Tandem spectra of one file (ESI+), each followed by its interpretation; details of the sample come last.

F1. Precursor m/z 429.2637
intense: 81.0705 [C6H9+], 93.0703 [C7H9+], 95.0859 [C7H11+], 105.0702 [C8H9+], 107.0859 [C8H11+], 119.0857 [C9H11+], 121.1013 [C9H13+], 145.1011 [C11H13+], 159.1168 [C12H15+], 161.1325 [C12H17+], 173.1325 [C13H17+], 255.2103 [C19H27+ (loss of C7H10O5)], 283.2053 [C20H27O+ (loss of C6H10O4)], 429.2631 [C26H37O5+ precursor]
-> The ion is C26H37O5+. RT = 365 s

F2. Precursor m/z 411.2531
intense: 411.2526 [C26H35O4+ precursor]
moderate: 93.0703 [C7H9+], 95.0494 [C6H7O+], 95.0859 [C7H11+], 107.0858 [C8H11+], 111.0444 [C6H7O2+], 119.0857 [C9H11+], 133.1016 [C10H13+], 145.1012 [C11H13+], 157.1016 [C12H13+], 159.1173 [C12H15+], 161.1322 [C12H17+], 281.1906 [C20H25O+ (loss of C6H10O3)], 393.2425 [C26H33O3+ (loss of H2O)]
-> The ion is C26H35O4+. RT = 366 s

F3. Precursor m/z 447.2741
intense: 81.0705 [C6H9+], 93.0704 [C7H9+], 95.0860 [C7H11+], 107.0858 [C8H11+], 109.1015 [C8H13+], 119.0857 [C9H11+], 121.1014 [C9H13+], 133.1011 [C10H13+], 135.1168 [C10H15+], 145.1011 [C11H13+], 147.1168 [C11H15+], 159.1169 [C12H15+], 161.1324 [C12H17+], 189.1638 [C14H21+]
-> The ion is C26H39O6+. Likely class: Prenol lipids. RT = 366 s

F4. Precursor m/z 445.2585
intense: 119.0856 [C9H11+], 299.2003 [C20H27O2+ (loss of C6H10O4)], 445.2578 [C26H37O6+ precursor]
moderate: 81.0704 [C6H9+], 95.0857 [C7H11+], 121.1014 [C9H13+], 133.1015 [C10H13+], 135.0804 [C9H11O+], 145.1014 [C11H13+], 147.1170 [C11H15+], 159.1169 [C12H15+], 165.0912 [C10H13O2+], 187.1476 [C14H19+], 427.2470 [C26H35O5+ (loss of H2O)]
-> The ion is C26H37O6+. RT = 366 s

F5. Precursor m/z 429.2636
intense: 81.0705 [C6H9+], 93.0704 [C7H9+], 95.0859 [C7H11+], 107.0858 [C8H11+], 119.0857 [C9H11+], 121.1013 [C9H13+], 145.1012 [C11H13+], 159.1169 [C12H15+], 161.1325 [C12H17+], 173.1324 [C13H17+], 187.1484 [C14H19+], 255.2106 [C19H27+ (loss of C7H10O5)], 283.2056 [C20H27O+ (loss of C6H10O4)], 429.2639 [C26H37O5+ precursor]
-> The ion is C26H37O5+. RT = 367 s

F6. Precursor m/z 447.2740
intense: 81.0704 [C6H9+], 93.0704 [C7H9+], 95.0860 [C7H11+], 105.0702 [C8H9+], 107.0858 [C8H11+], 109.1015 [C8H13+], 119.0858 [C9H11+], 121.1014 [C9H13+], 133.1012 [C10H13+], 135.1169 [C10H15+], 147.1169 [C11H15+], 149.1326 [C11H17+], 159.1169 [C12H15+], 189.1637 [C14H21+]
-> The ion is C26H39O6+. Likely class: Prenol lipids. RT = 367 s

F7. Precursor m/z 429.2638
intense: 81.0705 [C6H9+], 93.0703 [C7H9+], 95.0859 [C7H11+], 107.0858 [C8H11+], 119.0857 [C9H11+], 121.1014 [C9H13+], 145.1012 [C11H13+], 159.1168 [C12H15+], 161.1325 [C12H17+], 173.1326 [C13H17+], 187.1481 [C14H19+], 255.2104 [C19H27+ (loss of C7H10O5)], 283.2054 [C20H27O+ (loss of C6H10O4)], 429.2630 [C26H37O5+ precursor]
-> The ion is C26H37O5+. RT = 368 s

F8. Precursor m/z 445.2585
intense: 81.0705 [C6H9+], 95.0860 [C7H11+], 107.0859 [C8H11+], 119.0857 [C9H11+], 133.1011 [C10H13+], 135.0803 [C9H11O+], 145.1014 [C11H13+], 159.1169 [C12H15+], 187.1480 [C14H19+], 299.2005 [C20H27O2+ (loss of C6H10O4)], 445.2575 [C26H37O6+ precursor]
moderate: 93.0703 [C7H9+], 147.1170 [C11H15+], 427.2475 [C26H35O5+ (loss of H2O)]
-> The ion is C26H37O6+. RT = 368 s

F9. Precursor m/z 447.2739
intense: 81.0704 [C6H9+], 83.0496 [C5H7O+], 93.0703 [C7H9+], 95.0859 [C7H11+], 107.0858 [C8H11+], 109.1015 [C8H13+], 119.0857 [C9H11+], 121.1013 [C9H13+], 133.1012 [C10H13+], 135.1170 [C10H15+], 147.1170 [C11H15+], 159.1168 [C12H15+], 187.1483 [C14H19+], 189.1637 [C14H21+]
-> The ion is C26H39O6+. Likely class: Prenol lipids. RT = 369 s

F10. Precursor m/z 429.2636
intense: 81.0704 [C6H9+], 93.0703 [C7H9+], 95.0860 [C7H11+], 105.0702 [C8H9+], 107.0858 [C8H11+], 119.0858 [C9H11+], 121.1012 [C9H13+], 145.1012 [C11H13+], 159.1168 [C12H15+], 161.1323 [C12H17+], 187.1481 [C14H19+], 255.2107 [C19H27+ (loss of C7H10O5)], 283.2053 [C20H27O+ (loss of C6H10O4)], 429.2633 [C26H37O5+ precursor]
-> The ion is C26H37O5+. RT = 369 s

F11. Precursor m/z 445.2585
intense: 81.0704 [C6H9+], 93.0703 [C7H9+], 119.0857 [C9H11+], 133.1012 [C10H13+], 145.1011 [C11H13+], 159.1168 [C12H15+], 299.2000 [C20H27O2+ (loss of C6H10O4)], 445.2582 [C26H37O6+ precursor]
moderate: 105.0702 [C8H9+], 107.0859 [C8H11+], 161.0961 [C11H13O+], 187.1479 [C14H19+], 271.2056 [C19H27O+ (loss of C7H10O5)], 427.2484 [C26H35O5+ (loss of H2O)]
-> The ion is C26H37O6+. RT = 369 s

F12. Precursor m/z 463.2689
intense: 69.0341 [C4H5O+], 81.0705 [C6H9+], 83.0497 [C5H7O+], 93.0703 [C7H9+], 95.0860 [C7H11+], 105.0702 [C8H9+], 107.0859 [C8H11+], 111.0443 [C6H7O2+], 119.0858 [C9H11+], 121.1014 [C9H13+], 133.1014 [C10H13+], 145.1011 [C11H13+], 159.1169 [C12H15+], 187.1483 [C14H19+]
-> The ion is C26H39O7+. RT = 370 s

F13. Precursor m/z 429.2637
intense: 81.0704 [C6H9+], 93.0703 [C7H9+], 95.0860 [C7H11+], 107.0859 [C8H11+], 119.0857 [C9H11+], 121.1014 [C9H13+], 133.1012 [C10H13+], 145.1012 [C11H13+], 159.1168 [C12H15+], 161.1325 [C12H17+], 187.1481 [C14H19+], 255.2105 [C19H27+ (loss of C7H10O5)], 283.2054, 429.2634 [C26H37O5+ precursor]
-> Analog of Bufalin (CC12CCC(O)CC1CCC1C2CCC2(C)C(c3ccc(=O)oc3)CCC12O); mass difference +42.0106, +C2H2O. That gives C26H36O5 ([M+H]+). Treat the relationship as a lead only. RT = 371 s

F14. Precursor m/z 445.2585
intense: 299.2004 [C20H27O2+ (loss of C6H10O4)], 445.2585 [C26H37O6+ precursor]
moderate: 81.0705 [C6H9+], 95.0862 [C7H11+], 107.0859 [C8H11+], 111.0441 [C6H7O2+], 119.0858 [C9H11+], 121.1013 [C9H13+], 133.1013 [C10H13+], 145.1012 [C11H13+], 157.1012 [C12H13+], 159.1171 [C12H15+], 187.1481 [C14H19+], 427.2478 [C26H35O5+ (loss of H2O)]
-> The ion is C26H37O6+. RT = 371 s

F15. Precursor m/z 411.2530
intense: 411.2531 [C26H35O4+ precursor]
moderate: 81.0705 [C6H9+], 93.0705 [C7H9+], 95.0498 [C6H7O+], 95.0862 [C7H11+], 107.0859 [C8H11+], 109.1014 [C8H13+], 119.0858 [C9H11+], 133.1011 [C10H13+], 135.0805 [C9H11O+], 145.1010 [C11H13+], 157.1013 [C12H13+], 159.1169 [C12H15+], 393.2421 [C26H33O3+ (loss of H2O)]
-> The ion is C26H35O4+. RT = 371 s

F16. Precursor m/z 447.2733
intense: 81.0705 [C6H9+], 83.0497 [C5H7O+], 93.0704 [C7H9+], 95.0860 [C7H11+], 107.0859 [C8H11+], 109.1015 [C8H13+], 119.0857 [C9H11+], 121.1014 [C9H13+], 135.1170 [C10H15+], 145.1012 [C11H13+], 147.1167 [C11H15+], 159.1169 [C12H15+], 161.1326 [C12H17+], 189.1639 [C14H21+]
-> The ion is C26H39O6+. Likely class: Prenol lipids. RT = 371 s

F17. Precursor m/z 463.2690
intense: 81.0704 [C6H9+], 83.0497 [C5H7O+], 85.0289 [C4H5O2+], 93.0703 [C7H9+], 95.0859 [C7H11+], 105.0704 [C8H9+], 107.0858 [C8H11+], 119.0857 [C9H11+], 133.1012 [C10H13+], 135.1167 [C10H15+], 145.1009 [C11H13+], 159.1170 [C12H15+], 161.0962 [C11H13O+], 187.1480 [C14H19+]
-> The ion is C26H39O7+. RT = 372 s

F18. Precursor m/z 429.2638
intense: 81.0705 [C6H9+], 93.0704 [C7H9+], 95.0860 [C7H11+], 107.0859 [C8H11+], 119.0857 [C9H11+], 121.1014 [C9H13+], 145.1012 [C11H13+], 159.1168 [C12H15+], 161.1325 [C12H17+], 173.1324 [C13H17+], 187.1483 [C14H19+], 255.2106 [C19H27+ (loss of C7H10O5)], 283.2055 [C20H27O+ (loss of C6H10O4)], 429.2635 [C26H37O5+ precursor]
-> The ion is C26H37O5+. RT = 372 s

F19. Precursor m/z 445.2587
intense: 299.2003 [C20H27O2+ (loss of C6H10O4)], 427.2485 [C26H35O5+ (loss of H2O)], 445.2590 [C26H37O6+ precursor]
moderate: 81.0705 [C6H9+], 93.0703 [C7H9+], 95.0859 [C7H11+], 107.0859 [C8H11+], 119.0858 [C9H11+], 121.1014 [C9H13+], 133.1013 [C10H13+], 145.1012 [C11H13+], 159.1168 [C12H15+], 187.1479 [C14H19+], 281.1892 [C20H25O+ (loss of C6H12O5)]
-> The ion is C26H37O6+. RT = 372 s

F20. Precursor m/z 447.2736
intense: 81.0705 [C6H9+], 93.0703 [C7H9+], 95.0859 [C7H11+], 107.0859 [C8H11+], 109.1016 [C8H13+], 119.0857 [C9H11+], 121.1014 [C9H13+], 133.1014 [C10H13+], 145.1013 [C11H13+], 149.1326 [C11H17+], 159.1168 [C12H15+], 189.1638 [C14H21+]
moderate: 83.0497 [C5H7O+], 147.1170 [C11H15+]
-> The ion is C26H39O6+. Likely class: Prenol lipids. RT = 372 s

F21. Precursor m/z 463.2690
intense: 81.0705 [C6H9+], 83.0497 [C5H7O+], 93.0704 [C7H9+], 95.0860 [C7H11+], 105.0703 [C8H9+], 107.0859 [C8H11+], 119.0858 [C9H11+], 131.0857 [C10H11+], 133.1012 [C10H13+], 145.1012 [C11H13+], 159.1169 [C12H15+], 161.0961 [C11H13O+], 187.1478 [C14H19+], 445.2589 [C26H37O6+ (loss of H2O)]
-> The ion is C26H39O7+. RT = 373 s

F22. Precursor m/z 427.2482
intense: 159.1169 [C12H15+], 281.1900 [C20H25O+ (loss of C6H10O4)], 427.2475 [C26H35O5+ precursor]
moderate: 93.0705 [C7H9+], 95.0497 [C6H7O+], 95.0860 [C7H11+], 119.0857 [C9H11+], 145.1013 [C11H13+], 157.1010 [C12H13+], 171.1171 [C13H15+], 185.1322 [C14H17+], 225.1634 [C17H21+], 253.1950 [C19H25+ (loss of C7H10O5)], 409.2377 [C26H33O4+ (loss of H2O)]
-> The ion is C26H35O5+. RT = 373 s

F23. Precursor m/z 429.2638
intense: 81.0705 [C6H9+], 93.0704 [C7H9+], 95.0860 [C7H11+], 105.0702 [C8H9+], 107.0859 [C8H11+], 119.0858 [C9H11+], 121.1014 [C9H13+], 145.1013 [C11H13+], 159.1169 [C12H15+], 161.1326 [C12H17+], 187.1481 [C14H19+], 255.2107 [C19H27+ (loss of C7H10O5)], 283.2054 [C20H27O+ (loss of C6H10O4)], 429.2632 [C26H37O5+ precursor]
-> The ion is C26H37O5+. RT = 373 s

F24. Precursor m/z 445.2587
intense: 81.0705 [C6H9+], 159.1168 [C12H15+], 239.2118, 299.2007 [C20H27O2+ (loss of C6H10O4)], 445.2587 [C26H37O6+ precursor]
moderate: 95.0860 [C7H11+], 107.0859 [C8H11+], 119.0857 [C9H11+], 121.1014 [C9H13+], 133.1012 [C10H13+], 145.1013 [C11H13+], 187.1480 [C14H19+], 283.2012, 427.2475 [C26H35O5+ (loss of H2O)]
-> The ion is C26H37O6+. RT = 373 s

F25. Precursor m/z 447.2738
intense: 81.0705 [C6H9+], 93.0704 [C7H9+], 95.0860 [C7H11+], 107.0859 [C8H11+], 109.1015 [C8H13+], 119.0857 [C9H11+], 121.1014 [C9H13+], 133.1013 [C10H13+], 145.1012 [C11H13+], 147.1169 [C11H15+], 159.1169 [C12H15+], 187.1480 [C14H19+], 189.1637 [C14H21+]
moderate: 161.1325 [C12H17+]
-> The ion is C26H39O6+. Likely class: Prenol lipids. RT = 374 s

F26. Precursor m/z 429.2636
intense: 81.0705 [C6H9+], 93.0704 [C7H9+], 95.0859 [C7H11+], 105.0702 [C8H9+], 107.0858 [C8H11+], 119.0857 [C9H11+], 121.1014 [C9H13+], 145.1012 [C11H13+], 159.1168 [C12H15+], 161.1325 [C12H17+], 173.1324 [C13H17+], 187.1482 [C14H19+], 283.2056 [C20H27O+ (loss of C6H10O4)], 429.2634 [C26H37O5+ precursor]
-> The ion is C26H37O5+. RT = 374 s

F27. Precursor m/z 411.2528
intense: 411.2528 [C26H35O4+ precursor]
moderate: 95.0496 [C6H7O+], 95.0860 [C7H11+], 99.0444 [C5H7O2+], 107.0859 [C8H11+], 111.0444 [C6H7O2+], 119.0858 [C9H11+], 121.1015 [C9H13+], 145.1012 [C11H13+], 157.1013 [C12H13+], 159.1168 [C12H15+], 161.1324 [C12H17+], 281.1901 [C20H25O+ (loss of C6H10O3)], 393.2419 [C26H33O3+ (loss of H2O)]
-> The ion is C26H35O4+. RT = 375 s

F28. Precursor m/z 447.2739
intense: 81.0704 [C6H9+], 93.0703 [C7H9+], 95.0860 [C7H11+], 107.0858 [C8H11+], 119.0858 [C9H11+], 121.1014 [C9H13+], 133.1012 [C10H13+], 145.1013 [C11H13+], 159.1168 [C12H15+], 189.1636 [C14H21+]
moderate: 83.0498 [C5H7O+], 109.1017 [C8H13+], 147.1172 [C11H15+], 187.1480 [C14H19+]
-> The ion is C26H39O6+. Likely class: Prenol lipids. RT = 375 s

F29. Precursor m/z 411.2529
intense: 411.2527 [C26H35O4+ precursor]
moderate: 81.0704 [C6H9+], 95.0497 [C6H7O+], 95.0863 [C7H11+], 107.0858 [C8H11+], 119.0857 [C9H11+], 133.1009 [C10H13+], 145.1011 [C11H13+], 157.1012 [C12H13+], 159.1169 [C12H15+], 171.1164 [C13H15+], 173.1327 [C13H17+], 281.1884, 393.2421 [C26H33O3+ (loss of H2O)]
-> The ion is C26H35O4+. RT = 376 s

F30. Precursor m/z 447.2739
intense: 81.0705 [C6H9+], 83.0497 [C5H7O+], 93.0703 [C7H9+], 95.0860 [C7H11+], 107.0859 [C8H11+], 109.1015 [C8H13+], 119.0857 [C9H11+], 121.1014 [C9H13+], 133.1013 [C10H13+], 147.1169 [C11H15+], 159.1170 [C12H15+], 187.1482 [C14H19+], 189.1639 [C14H21+]
moderate: 145.1011 [C11H13+]
-> The ion is C26H39O6+. Likely class: Prenol lipids. RT = 376 s

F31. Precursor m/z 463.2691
intense: 81.0705 [C6H9+], 93.0704 [C7H9+], 95.0496 [C6H7O+], 95.0860 [C7H11+], 105.0702 [C8H9+], 107.0859 [C8H11+], 119.0858 [C9H11+], 131.0858 [C10H11+], 133.1012 [C10H13+], 145.1012 [C11H13+], 159.1169 [C12H15+], 161.0962 [C11H13O+], 445.2576 [C26H37O6+ (loss of H2O)]
moderate: 83.0497 [C5H7O+]
-> The ion is C26H39O7+. RT = 376 s

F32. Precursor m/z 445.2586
intense: 81.0705 [C6H9+], 93.0703 [C7H9+], 95.0860 [C7H11+], 105.0702 [C8H9+], 107.0859 [C8H11+], 119.0858 [C9H11+], 121.1015 [C9H13+], 133.1014 [C10H13+], 145.1012 [C11H13+], 159.1168 [C12H15+], 161.0962 [C11H13O+], 187.1482 [C14H19+], 299.2005 [C20H27O2+ (loss of C6H10O4)], 445.2590 [C26H37O6+ precursor]
-> The ion is C26H37O6+. RT = 376 s

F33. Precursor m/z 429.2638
intense: 81.0705 [C6H9+], 93.0704 [C7H9+], 95.0860 [C7H11+], 105.0703 [C8H9+], 107.0859 [C8H11+], 119.0858 [C9H11+], 121.1014 [C9H13+], 145.1012 [C11H13+], 159.1169 [C12H15+], 161.1325 [C12H17+], 173.1326 [C13H17+], 255.2107 [C19H27+ (loss of C7H10O5)], 283.2056 [C20H27O+ (loss of C6H10O4)], 429.2633 [C26H37O5+ precursor]
-> The ion is C26H37O5+. RT = 377 s

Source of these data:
Organism or sample type: Capsicum annuum
MS platform: Orbitrap Fusion
Run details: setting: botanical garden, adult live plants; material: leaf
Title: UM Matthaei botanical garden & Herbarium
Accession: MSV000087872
